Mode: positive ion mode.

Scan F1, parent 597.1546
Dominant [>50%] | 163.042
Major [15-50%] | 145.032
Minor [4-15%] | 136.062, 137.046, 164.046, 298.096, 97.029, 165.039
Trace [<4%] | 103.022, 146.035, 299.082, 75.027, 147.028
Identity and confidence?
Composition C22H29N8O8S2+; not identified further. Eluted at 2.6 min.
Possible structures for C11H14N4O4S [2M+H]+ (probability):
- 5'-Methylthioinosine, CSCC1OC(n2cnc3c(=O)[nH]cnc32)C(O)C1O (30%)
- not listed (70%)
Annotated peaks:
- 298.096 = C10H20NO7S+
- 165.039 = C5H9O6+
- 163.042 = C6H11O3S+
- 145.032 = C6H9O2S+
- 136.062 = C5H6N5+
- 97.029 = C5H5O2+

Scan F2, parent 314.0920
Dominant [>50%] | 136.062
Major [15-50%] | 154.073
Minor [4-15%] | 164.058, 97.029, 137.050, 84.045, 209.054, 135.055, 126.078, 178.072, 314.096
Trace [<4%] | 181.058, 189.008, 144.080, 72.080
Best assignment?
Ion C11H16N5O4S+, likely [M+H]+ of C11H15N5O4S; structure open. Eluted at 0.8 min.
Possible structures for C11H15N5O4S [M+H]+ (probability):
- 5'-Deoxy-5'-(methylsulfinyl)adenosine, C[S+]([O-])CC1OC(n2cnc3c(N)ncnc32)C(O)C1O (30%)
- not listed (70%)
Annotated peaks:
- 178.072 = C7H8N5O+ (loss of C4H8O3S)
- 164.058 = C6H6N5O+ (loss of C5H10O3S)
- 154.073 = C5H8N5O+ (loss of C6H8O3S)
- 136.062 = C5H6N5+ (loss of C6H10O4S)
- 135.055 = C7H7N2O+ (loss of C4H9N3O3S)
- 97.029 = C5H5O2+
- 84.045 = C4H6NO+

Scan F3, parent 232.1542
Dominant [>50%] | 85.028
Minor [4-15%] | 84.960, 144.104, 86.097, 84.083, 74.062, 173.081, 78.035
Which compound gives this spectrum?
[M+H]+ of CAR 4:0, C11H21NO4 (rule-based lipid annotation). Eluted at 1.3 min.
Annotated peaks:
- 173.081 = C8H13O4+ (loss of C3H9N)
- 86.097 = C5H12N+ (loss of C6H10O4)
- 85.028 = C4H5O2+ (loss of C7H17NO2)

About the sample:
Organism or sample type: Acinonyx jubatus
Acquired on: maXis
Run details: treatment: original diet (Special Beef); method: C18 positive ESI maXis; material: feces; health: unhealthy
Title: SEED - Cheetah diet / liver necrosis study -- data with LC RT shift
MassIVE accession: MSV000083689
